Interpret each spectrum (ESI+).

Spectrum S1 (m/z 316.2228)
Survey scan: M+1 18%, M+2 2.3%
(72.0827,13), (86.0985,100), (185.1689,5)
Ion C15H30N3O4+, likely [M+H]+ of C15H29N3O4; structure open. Likely class: Polypeptides. RT 0.7 min.
Assigned peaks: m/z 72.0827 C4H10N+; m/z 86.0985 C5H12N+

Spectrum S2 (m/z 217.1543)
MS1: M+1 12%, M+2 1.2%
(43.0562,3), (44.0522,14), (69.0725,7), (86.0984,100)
Ion C10H21N2O3+, likely [M+H]+ of C10H20N2O3; structure open. Likely class: Carboxylic acids and derivatives. RT 0.7 min.
Assigned peaks: m/z 86.0984 C5H12N+

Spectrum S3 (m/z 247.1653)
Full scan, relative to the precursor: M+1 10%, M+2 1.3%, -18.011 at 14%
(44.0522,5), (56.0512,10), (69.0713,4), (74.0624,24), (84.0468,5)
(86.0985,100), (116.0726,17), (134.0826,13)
Ion C11H23N2O4+, likely [M+H]+ of C11H22N2O4; structure open. Likely class: Carboxylic acids and derivatives. RT 0.8 min.
Assigned peaks: m/z 56.0512 C3H6N+; m/z 69.0713 C5H9+; m/z 86.0985 C5H12N+; m/z 116.0726 C5H10NO2+; m/z 134.0826 C5H12NO3+
Chance of each structure for C11H22N2O4 [M+H]+: CCC(C)C(N)C(=O)NC(C(=O)OC)C(C)O (in silico), p=0.10; not listed, p=0.90

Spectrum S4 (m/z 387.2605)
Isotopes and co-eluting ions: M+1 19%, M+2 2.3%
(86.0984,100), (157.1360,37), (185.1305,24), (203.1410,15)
Ion C18H35N4O5+, likely [M+H]+ of C18H34N4O5; structure open. Likely class: Polypeptides. RT 0.8 min.
Assigned peaks: m/z 86.0984 C5H12N+; m/z 157.1360 C8H17N2O+; m/z 185.1305 C9H17N2O2+; m/z 203.1410 C9H19N2O3+
Chance of each structure for C18H34N4O5 [M+H]+: CCC(C)C(N)C(=O)NC(C)C(=O)NC(C)C(=O)NC(C(=O)O)C(C)CC, p=0.05; CC(C)CC(N)C(=O)NC(C)C(=O)NC(C)C(=O)NC(CC(C)C)C(=O)O (in silico), p=0.04; CC(C)CC(NC(=O)C(C)NC(=O)C(CC(C)C)NC(=O)C(C)N)C(=O)O, p=0.04; not listed, p=0.87

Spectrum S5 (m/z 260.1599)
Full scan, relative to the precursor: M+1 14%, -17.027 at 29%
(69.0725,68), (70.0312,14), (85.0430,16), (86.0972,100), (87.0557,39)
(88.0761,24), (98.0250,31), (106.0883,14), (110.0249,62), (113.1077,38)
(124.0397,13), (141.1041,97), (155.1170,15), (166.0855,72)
Ion C11H22N3O4+, likely [M+H]+ of C11H21N3O4; structure open. Likely class: Carboxylic acids and derivatives. RT 0.9 min.
Assigned peaks: m/z 86.0972 C5H12N+; m/z 87.0557 C3H7N2O+; m/z 88.0761 C4H10NO+; m/z 98.0250 C4H4NO2+; m/z 106.0883 C4H12NO2+; m/z 110.0249 C5H4NO2+; m/z 113.1077 C6H13N2+; m/z 124.0397 C6H6NO2+; m/z 141.1041 C7H13N2O+
Chance of each structure for C11H21N3O4 [M+H]+: CCC(C)C(NC(=O)C(N)CC(N)=O)C(=O)OC (in silico), p=0.08; COC(=O)C(CC(C)C)NC(=O)C(N)CC(N)=O (in silico), p=0.03; not listed, p=0.89

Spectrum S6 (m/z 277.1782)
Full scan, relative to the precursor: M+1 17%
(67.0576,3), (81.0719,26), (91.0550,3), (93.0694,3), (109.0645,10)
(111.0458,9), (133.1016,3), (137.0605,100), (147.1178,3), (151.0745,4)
The ion is C17H25O3+. This ion alone may not settle the call. RT 1.0 min.
Assigned peaks: m/z 81.0719 C6H9+; m/z 109.0645 C7H9O+; m/z 111.0458 C6H7O2+; m/z 137.0605 C8H9O2+

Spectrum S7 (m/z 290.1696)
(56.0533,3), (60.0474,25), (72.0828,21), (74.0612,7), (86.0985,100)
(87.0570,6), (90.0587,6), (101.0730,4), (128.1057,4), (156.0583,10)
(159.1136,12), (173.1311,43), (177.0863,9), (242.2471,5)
Ion C12H24N3O5+, likely [M+H]+ of C12H23N3O5; structure open. RT 1.2 min.
Assigned peaks: m/z 72.0828 C4H10N+; m/z 74.0612 C3H8NO+; m/z 86.0985 C5H12N+; m/z 87.0570 C3H7N2O+; m/z 159.1136 C7H15N2O2+; m/z 173.1311 C8H17N2O2+
Chance of each structure for C12H23N3O5 [M+H]+: Ser-Ile-Ala, CCC(C)C(NC(=O)C(N)CO)C(=O)NC(C)C(=O)O, p=0.07; Leu-Ser-Ala, CC(C)CC(N)C(=O)NC(CO)C(=O)NC(C)C(=O)O, p=0.05; Ser-Leu-Ala, CC(C)CC(NC(=O)C(N)CO)C(=O)NC(C)C(=O)O, p=0.05; not listed, p=0.83

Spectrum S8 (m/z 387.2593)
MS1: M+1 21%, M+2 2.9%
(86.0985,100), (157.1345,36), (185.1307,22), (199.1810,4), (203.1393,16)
Ion C18H35N4O5+, likely [M+H]+ of C18H34N4O5; structure open. Likely class: Polypeptides. RT 1.2 min.
Assigned peaks: m/z 86.0985 C5H12N+; m/z 157.1345 C8H17N2O+; m/z 185.1307 C9H17N2O2+; m/z 203.1393 C9H19N2O3+
Chance of each structure for C18H34N4O5 [M+H]+: CCC(C)C(N)C(=O)NC(C)C(=O)NC(C)C(=O)NC(C(=O)O)C(C)CC, p=0.05; CC(C)CC(N)C(=O)NC(C)C(=O)NC(C)C(=O)NC(CC(C)C)C(=O)O (in silico), p=0.04; CC(C)CC(NC(=O)C(C)NC(=O)C(CC(C)C)NC(=O)C(C)N)C(=O)O, p=0.04; not listed, p=0.87

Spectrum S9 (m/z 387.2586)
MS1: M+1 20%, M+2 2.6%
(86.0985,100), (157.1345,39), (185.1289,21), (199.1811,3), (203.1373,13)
Ion C18H35N4O5+, likely [M+H]+ of C18H34N4O5; structure open. RT 1.2 min.
Assigned peaks: m/z 86.0985 C5H12N+; m/z 157.1345 C8H17N2O+; m/z 185.1289 C9H17N2O2+
Chance of each structure for C18H34N4O5 [M+H]+: CCC(C)C(N)C(=O)NC(C)C(=O)NC(C)C(=O)NC(C(=O)O)C(C)CC, p=0.05; CC(C)CC(N)C(=O)NC(C)C(=O)NC(C)C(=O)NC(CC(C)C)C(=O)O (in silico), p=0.04; CC(C)CC(NC(=O)C(C)NC(=O)C(CC(C)C)NC(=O)C(C)N)C(=O)O, p=0.04; not listed, p=0.87

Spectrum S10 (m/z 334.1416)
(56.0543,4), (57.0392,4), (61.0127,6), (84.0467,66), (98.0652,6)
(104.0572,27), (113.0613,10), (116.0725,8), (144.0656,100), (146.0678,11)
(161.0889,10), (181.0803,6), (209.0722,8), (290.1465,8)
Ion C13H24N3O5S+, likely [M+H]+ of C13H23N3O5S; structure open. RT 1.2 min.
Assigned peaks: m/z 61.0127 C2H5S+; m/z 113.0613 C6H9O2+; m/z 116.0725 C5H10NO2+; m/z 144.0656 C6H10NO3+; m/z 181.0803 C9H13N2S+
Chance of each structure for C13H23N3O5S [M+H]+: COC(=O)C(CCC(N)=O)NC(=O)C(CCSC)NC(C)=O (in silico), p=0.22; not listed, p=0.78

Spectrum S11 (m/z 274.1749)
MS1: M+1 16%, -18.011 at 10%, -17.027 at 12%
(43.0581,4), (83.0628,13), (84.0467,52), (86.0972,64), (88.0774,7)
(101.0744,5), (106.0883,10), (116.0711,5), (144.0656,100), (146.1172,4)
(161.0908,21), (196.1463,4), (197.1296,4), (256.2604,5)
Ion C12H24N3O4+, likely [M+H]+ of C12H23N3O4; structure open. Likely class: Carboxylic acids and derivatives. RT 1.3 min.
Assigned peaks: m/z 86.0972 C5H12N+; m/z 88.0774 C4H10NO+; m/z 106.0883 C4H12NO2+; m/z 116.0711 C5H10NO2+; m/z 144.0656 C6H10NO3+; m/z 146.1172 C7H16NO2+; m/z 197.1296 C10H17N2O2+
Chance of each structure for C12H23N3O4 [M+H]+: COC(=O)C(CCC(N)=O)NC(=O)C(N)CC(C)C (in silico), p=0.13; CCC(C)C(N)C(=O)NC(CCC(N)=O)C(=O)OC (in silico), p=0.05; not listed, p=0.82

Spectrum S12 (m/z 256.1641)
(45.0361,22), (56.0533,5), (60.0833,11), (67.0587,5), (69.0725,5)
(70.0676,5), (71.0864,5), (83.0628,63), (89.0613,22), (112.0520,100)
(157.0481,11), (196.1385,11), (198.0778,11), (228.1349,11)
The ion is C12H22N3O3+. This ion alone may not settle the call. RT 1.3 min.
Assigned peaks: m/z 71.0864 C5H11+; m/z 112.0520 C4H6N3O+; m/z 228.1349 C10H18N3O3+

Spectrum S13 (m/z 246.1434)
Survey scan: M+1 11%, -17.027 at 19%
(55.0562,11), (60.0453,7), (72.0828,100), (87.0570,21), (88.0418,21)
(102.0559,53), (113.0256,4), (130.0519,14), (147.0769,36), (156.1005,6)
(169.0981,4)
Ion C10H20N3O4+, likely [M+H]+ of C10H19N3O4; structure open. Likely class: Carboxylic acids and derivatives. RT 1.3 min.
Assigned peaks: m/z 55.0562 C4H7+; m/z 60.0453 C2H6NO+; m/z 72.0828 C4H10N+; m/z 87.0570 C3H7N2O+; m/z 102.0559 C4H8NO2+; m/z 130.0519 C5H8NO3+; m/z 147.0769 C5H11N2O3+; m/z 169.0981 C8H13N2O2+
Chance of each structure for C10H19N3O4 [M+H]+: H-Val-Gln-OH, CC(C)C(N)C(=O)NC(CCC(N)=O)C(=O)O, p=0.10; COC(=O)C(CC(N)=O)NC(=O)C(N)C(C)C (in silico), p=0.03; not listed, p=0.87

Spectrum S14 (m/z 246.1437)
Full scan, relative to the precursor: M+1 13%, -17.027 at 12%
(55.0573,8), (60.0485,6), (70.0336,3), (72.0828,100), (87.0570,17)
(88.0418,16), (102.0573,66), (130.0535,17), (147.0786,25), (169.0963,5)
Ion C10H20N3O4+, likely [M+H]+ of C10H19N3O4; structure open. Likely class: Carboxylic acids and derivatives. RT 1.4 min.
Assigned peaks: m/z 72.0828 C4H10N+; m/z 87.0570 C3H7N2O+; m/z 102.0573 C4H8NO2+; m/z 147.0786 C5H11N2O3+
Chance of each structure for C10H19N3O4 [M+H]+: H-Val-Gln-OH, CC(C)C(N)C(=O)NC(CCC(N)=O)C(=O)O, p=0.10; COC(=O)C(CC(N)=O)NC(=O)C(N)C(C)C (in silico), p=0.03; not listed, p=0.87

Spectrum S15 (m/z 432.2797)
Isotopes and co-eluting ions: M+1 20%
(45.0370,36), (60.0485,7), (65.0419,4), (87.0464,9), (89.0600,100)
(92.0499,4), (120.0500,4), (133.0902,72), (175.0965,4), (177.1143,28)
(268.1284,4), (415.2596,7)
The ion is C18H42NO10+. Likely class: Organooxygen compounds. RT 1.5 min.
Assigned peaks: m/z 89.0600 C4H9O2+; m/z 175.0965 C8H15O4+; m/z 177.1143 C8H17O4+; m/z 415.2596 C18H39O10+

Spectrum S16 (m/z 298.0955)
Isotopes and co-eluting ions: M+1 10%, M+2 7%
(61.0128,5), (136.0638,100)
[M+H]+, C11H15N5O3S, CSCC1OC(n2cnc3c(N)ncnc32)C(O)C1O, 5'-methylthioadenosine [level 2]. Class: 5-deoxyribonucleosides. RT 1.6 min.
Assigned peaks: m/z 136.0638 C5H6N5+ protonated adenine

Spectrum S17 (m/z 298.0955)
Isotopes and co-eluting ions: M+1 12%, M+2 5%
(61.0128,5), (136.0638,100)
C11H15N5O3S, seen as [M+H]+; assigned to 5'-methylthioadenosine, CSCC1OC(n2cnc3c(N)ncnc32)C(O)C1O. Likely class: 5'-deoxyribonucleosides. RT 1.6 min.
Assigned peaks: m/z 136.0638 C5H6N5+ protonated adenine
Chance of each structure for C11H15N5O3S [M+H]+: 5'-methylthioadenosine, CSCC1OC(n2cnc3c(N)ncnc32)C(O)C1O, p=0.96; not listed, p=0.04

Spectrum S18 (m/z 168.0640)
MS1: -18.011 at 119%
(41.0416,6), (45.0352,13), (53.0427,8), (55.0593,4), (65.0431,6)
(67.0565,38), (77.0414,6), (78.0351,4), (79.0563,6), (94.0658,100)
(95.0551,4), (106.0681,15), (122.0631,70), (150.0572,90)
Best ion formula, uncertain: C8H10NO3+. This ion alone may not settle the call. RT 1.6 min.
Assigned peaks: m/z 45.0352 C2H5O+; m/z 78.0351 C5H4N+; m/z 79.0563 C6H7+; m/z 94.0658 C6H8N+; m/z 150.0572 C8H8NO2+

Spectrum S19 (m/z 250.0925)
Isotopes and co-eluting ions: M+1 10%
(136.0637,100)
The ion is C10H12N5O3+. RT 1.6 min.
Assigned peaks: m/z 136.0637 C5H6N5+
Chance of each structure: Adenosine, Nc1ncnc2c1ncn2C1OC(CO)C(O)C1O as [M+H-H2O]+, p=0.30; Nc1ncnc2c1ncn2C1OC(CO)=CC1O as [M+H]+, p=0.07; 5-(6-aminopurin-9-yl)-3-hydroxyoxolane-2-carbaldehyde, Nc1ncnc2c1ncn2C1CC(O)C(C=O)O1 as [M+H]+, p=0.05; not listed, p=0.58

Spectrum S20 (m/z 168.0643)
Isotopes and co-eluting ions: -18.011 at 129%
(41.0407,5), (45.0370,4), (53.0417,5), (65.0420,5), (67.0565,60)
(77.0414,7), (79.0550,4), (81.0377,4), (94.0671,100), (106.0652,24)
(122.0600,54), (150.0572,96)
The ion is C8H10NO3+. RT 1.6 min.
Assigned peaks: m/z 94.0671 C6H8N+; m/z 106.0652 C7H8N+; m/z 122.0600 C7H8NO+; m/z 150.0572 C8H8NO2+

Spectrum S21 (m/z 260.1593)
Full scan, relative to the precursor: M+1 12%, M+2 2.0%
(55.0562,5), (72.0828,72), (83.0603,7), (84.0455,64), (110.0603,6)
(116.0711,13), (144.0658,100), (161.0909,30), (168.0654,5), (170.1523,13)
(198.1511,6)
Ion C11H22N3O4+, likely [M+H]+ of C11H21N3O4; structure open. Likely class: Carboxylic acids and derivatives. RT 1.7 min.
Assigned peaks: m/z 55.0562 C4H7+; m/z 72.0828 C4H10N+; m/z 83.0603 C4H7N2+; m/z 84.0455 C4H6NO+; m/z 110.0603 C6H8NO+; m/z 116.0711 C5H10NO2+; m/z 144.0658 C6H10NO3+; m/z 168.0654 C8H10NO3+
Chance of each structure for C11H21N3O4 [M+H]+: COC(=O)C(CCC(N)=O)NC(=O)C(N)C(C)C (in silico), p=0.14; not listed, p=0.86

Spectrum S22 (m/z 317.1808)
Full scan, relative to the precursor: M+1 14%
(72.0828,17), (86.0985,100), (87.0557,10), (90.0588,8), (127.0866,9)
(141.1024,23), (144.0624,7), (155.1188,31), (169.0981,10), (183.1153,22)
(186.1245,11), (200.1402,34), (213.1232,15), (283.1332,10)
Ion C13H25N4O5+, likely [M+H]+ of C13H24N4O5; structure open. RT 1.7 min.
Assigned peaks: m/z 72.0828 C4H10N+; m/z 86.0985 C5H12N+; m/z 87.0557 C3H7N2O+; m/z 127.0866 C6H11N2O+; m/z 141.1024 C7H13N2O+; m/z 155.1188 C8H15N2O+; m/z 169.0981 C8H13N2O2+; m/z 183.1153 C9H15N2O2+; m/z 186.1245 C8H16N3O2+; m/z 200.1402 C9H18N3O2+
Chance of each structure for C13H24N4O5 [M+H]+: Asn-Ile-Ala, CCC(C)C(NC(=O)C(N)CC(N)=O)C(=O)NC(C)C(=O)O, p=0.20; Asn-Leu-Ala, CC(C)CC(NC(=O)C(N)CC(N)=O)C(=O)NC(C)C(=O)O, p=0.06; not listed, p=0.74

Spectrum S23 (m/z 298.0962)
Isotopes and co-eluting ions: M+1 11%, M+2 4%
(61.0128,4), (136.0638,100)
C11H15N5O3S, seen as [M+H]+; assigned to 5'-methylthioadenosine, CSCC1OC(n2cnc3c(N)ncnc32)C(O)C1O. Likely class: 5'-deoxyribonucleosides. RT 1.7 min.
Assigned peaks: m/z 136.0638 C5H6N5+ protonated adenine
Chance of each structure for C11H15N5O3S [M+H]+: 5'-methylthioadenosine, CSCC1OC(n2cnc3c(N)ncnc32)C(O)C1O, p=0.96; not listed, p=0.04

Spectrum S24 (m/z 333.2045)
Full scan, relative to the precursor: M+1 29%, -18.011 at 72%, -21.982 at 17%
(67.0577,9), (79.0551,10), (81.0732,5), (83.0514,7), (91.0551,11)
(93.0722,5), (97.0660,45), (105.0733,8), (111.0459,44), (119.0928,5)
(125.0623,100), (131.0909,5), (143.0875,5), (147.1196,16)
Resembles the [M+H]+ spectrum of hydroxyprogesterone (CC(=O)C1(O)CCC2C3CCC4=CC(=O)CCC4(C)C3CCC21C, m/z 331.2268); the precursor differs by +O -CH2. 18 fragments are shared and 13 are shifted. That gives C20H28O4 ([M+H]+). The link is tentative. RT 1.7 min.
Assigned peaks: m/z 79.0551 C6H7+; m/z 83.0514 C5H7O+; m/z 91.0551 C7H7+; m/z 93.0722 C7H9+; m/z 97.0660 C6H9O+; m/z 111.0459 C6H7O2+; m/z 125.0623 C7H9O2+; m/z 143.0875 C11H11+; m/z 147.1196 C11H15+

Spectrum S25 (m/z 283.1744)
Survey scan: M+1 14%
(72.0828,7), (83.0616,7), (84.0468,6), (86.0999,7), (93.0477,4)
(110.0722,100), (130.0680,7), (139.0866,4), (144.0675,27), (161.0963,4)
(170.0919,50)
Ion C13H23N4O3+, likely [M+H]+ of C13H22N4O3; structure open. Likely class: Carboxylic acids and derivatives. RT 1.7 min.
Assigned peaks: m/z 72.0828 C4H10N+; m/z 83.0616 C4H7N2+; m/z 110.0722 C5H8N3+; m/z 139.0866 C7H11N2O+; m/z 144.0675 C6H10NO3+
Chance of each structure for C13H22N4O3 [M+H]+: COC(=O)C(Cc1cnc[nH]1)NC(=O)C(N)CC(C)C (in silico), p=0.19; not listed, p=0.81

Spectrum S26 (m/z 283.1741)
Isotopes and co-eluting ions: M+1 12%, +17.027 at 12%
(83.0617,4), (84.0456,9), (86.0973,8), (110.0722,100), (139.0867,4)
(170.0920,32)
Ion C13H23N4O3+, likely [M+H]+ of C13H22N4O3; structure open. Likely class: Carboxylic acids and derivatives. RT 1.7 min.
Assigned peaks: m/z 84.0456 C4H6NO+; m/z 86.0973 C5H12N+; m/z 110.0722 C5H8N3+
Chance of each structure for C13H22N4O3 [M+H]+: COC(=O)C(Cc1cnc[nH]1)NC(=O)C(N)CC(C)C (in silico), p=0.19; not listed, p=0.81

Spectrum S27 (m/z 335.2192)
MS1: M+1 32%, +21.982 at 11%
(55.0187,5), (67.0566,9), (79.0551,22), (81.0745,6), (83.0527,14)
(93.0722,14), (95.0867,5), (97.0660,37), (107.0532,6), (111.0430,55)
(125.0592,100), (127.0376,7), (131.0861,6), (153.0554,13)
The ion is C20H31O4+. RT 1.7 min.
Assigned peaks: m/z 55.0187 C3H3O+; m/z 79.0551 C6H7+; m/z 93.0722 C7H9+; m/z 95.0867 C7H11+; m/z 97.0660 C6H9O+; m/z 125.0592 C7H9O2+; m/z 131.0861 C10H11+; m/z 153.0554 C8H9O3+

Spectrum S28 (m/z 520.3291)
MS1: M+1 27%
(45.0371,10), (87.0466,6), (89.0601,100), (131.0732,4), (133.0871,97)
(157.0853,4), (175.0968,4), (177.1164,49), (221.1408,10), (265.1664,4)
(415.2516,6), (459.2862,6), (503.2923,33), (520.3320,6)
The ion is C22H50NO12+. Likely class: Organooxygen compounds. RT 1.8 min.
Assigned peaks: m/z 89.0601 C4H9O2+; m/z 133.0871 C6H13O3+; m/z 175.0968 C8H15O4+; m/z 221.1408 C10H21O5+; m/z 265.1664 C12H25O6+; m/z 459.2862 C20H43O11+; m/z 520.3320 C22H50NO12+ precursor

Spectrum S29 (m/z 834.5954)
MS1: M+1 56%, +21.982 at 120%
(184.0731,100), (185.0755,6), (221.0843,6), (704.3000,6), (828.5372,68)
phosphatidylcholine; PC 40:6; C48H84NO8P; [M+H]+. RT 1.9 min.
Assigned peaks: m/z 184.0731 C5H15NO4P+; m/z 221.0843 C12H13O4+

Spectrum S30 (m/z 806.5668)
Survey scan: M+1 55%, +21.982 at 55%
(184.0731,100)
PC 38:6, C46H80NO8P, [M+H]+; phosphatidylcholine by its class-specific fragments. Only the total of carbons and double bonds is known. RT 1.9 min.
Assigned peaks: m/z 184.0731 C5H15NO4P+

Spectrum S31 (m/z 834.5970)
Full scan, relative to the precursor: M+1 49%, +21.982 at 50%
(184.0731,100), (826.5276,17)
[M+H]+ of PC 40:6, C48H84NO8P (rule-based lipid annotation). RT 1.9 min.
Assigned peaks: m/z 184.0731 C5H15NO4P+

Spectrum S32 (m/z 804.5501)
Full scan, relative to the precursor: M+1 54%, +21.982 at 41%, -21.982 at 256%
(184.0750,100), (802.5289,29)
[M+H]+ of PC 38:7, C46H78NO8P (rule-based lipid annotation). RT 2.0 min.
Assigned peaks: m/z 184.0750 C5H15NO4P+

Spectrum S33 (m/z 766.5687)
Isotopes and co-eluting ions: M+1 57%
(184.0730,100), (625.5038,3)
Level 3: PC O-36:5 | C44H80NO7P | [M+H]+. RT 2.0 min.
Assigned peaks: m/z 184.0730 C5H15NO4P+

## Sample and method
Species: Haliotis discus hannai
Instrument: ABI Sciex 5600 TripleTOF
Method: positive ion mode, HILIC
Acclimation: 30 °C for 62 days
Treatment: 31 °C acute heat for 3 hours
Material: hepatopancreas
Sample: chromatography: HILIC; Acquity UPLC BEH Amide (100 x 2.1mm, 1.7µm); heat exposure: group H exposure to 31°C for 3hours
Project: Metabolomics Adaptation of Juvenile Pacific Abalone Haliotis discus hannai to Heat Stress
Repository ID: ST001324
